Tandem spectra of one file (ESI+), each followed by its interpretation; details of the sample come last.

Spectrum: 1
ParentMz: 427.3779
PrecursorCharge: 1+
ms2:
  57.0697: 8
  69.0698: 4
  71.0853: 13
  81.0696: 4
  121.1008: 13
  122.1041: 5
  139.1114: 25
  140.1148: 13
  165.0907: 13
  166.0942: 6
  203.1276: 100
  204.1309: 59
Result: Assigned ions: 203.1276 C10H19O4+, 165.0907 C10H13O2+, 139.1114 C9H15O+, 121.1008 C9H13+, 71.0853 C5H11+, 57.0697 C4H9+. C26H51O4+; most likely C26H50O4 as [M+H]+. No structure assigned. Class: Fatty Acyls. Eluted at 1232 s.
Structure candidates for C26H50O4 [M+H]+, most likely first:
- 0.30 bis (2ethylhexyl) sebacate, CCCCC(CC)COC(=O)CCCCCCCCC(=O)OCC(CC)CCCC
- 0.18 Dioctyl sebacate, CCCCCCCCOC(=O)CCCCCCCCC(=O)OCCCCCCCC
- 0.05 bis(6-methylheptyl) decanedioate, CC(C)CCCCCOC(=O)CCCCCCCCC(=O)OCCCCCC(C)C
- 0.04 bis(2-ethylhexyl) 2-ethyloctanedioate, CCCCC(CC)COC(=O)CCCCCC(CC)C(=O)OCC(CC)CCCC
- 0.43 other

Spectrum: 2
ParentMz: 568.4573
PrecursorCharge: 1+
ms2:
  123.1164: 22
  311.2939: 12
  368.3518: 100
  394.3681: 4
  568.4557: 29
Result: Peaks explained: 394.3681 C25H48NO2+, 368.3518 C23H46NO2+, 311.2939 C20H39O2+, 123.1164 C9H15+. Ion formula probably C33H62NO6+. Eluted at 1233 s.

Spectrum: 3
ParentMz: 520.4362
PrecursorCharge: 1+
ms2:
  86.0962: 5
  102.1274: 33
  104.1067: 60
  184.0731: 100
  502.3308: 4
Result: Main product ions: 104.1067 C5H14NO+, 102.1274 C6H16N+, 86.0962 C5H12N+. Level 4: C32H58NO4+. Eluted at 1233 s.

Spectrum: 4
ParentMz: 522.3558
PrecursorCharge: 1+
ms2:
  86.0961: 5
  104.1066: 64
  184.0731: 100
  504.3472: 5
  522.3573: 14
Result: Assigned ions: 184.0731 C5H15NO4P+, 104.1066 C5H14NO+, 86.0961 C5H12N+. Level 3: LPC 18:1 | C26H52NO7P | [M+H]+. Eluted at 1233 s.

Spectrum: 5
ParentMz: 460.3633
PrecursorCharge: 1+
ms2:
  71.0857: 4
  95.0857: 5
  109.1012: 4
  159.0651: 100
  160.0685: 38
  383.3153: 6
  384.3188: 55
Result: Main product ions: 383.3153 C23H43O4+, 159.0651 C7H11O4+, 109.1012 C8H13+, 95.0857 C7H11+, 71.0857 C5H11+. C25H50NO6+; most likely C25H46O6 as [M+NH4]+. No structure assigned. Class: Glycerolipids. Eluted at 1235 s.

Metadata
Organism: Homo sapiens
MS platform: Orbitrap Eclipse
Preparation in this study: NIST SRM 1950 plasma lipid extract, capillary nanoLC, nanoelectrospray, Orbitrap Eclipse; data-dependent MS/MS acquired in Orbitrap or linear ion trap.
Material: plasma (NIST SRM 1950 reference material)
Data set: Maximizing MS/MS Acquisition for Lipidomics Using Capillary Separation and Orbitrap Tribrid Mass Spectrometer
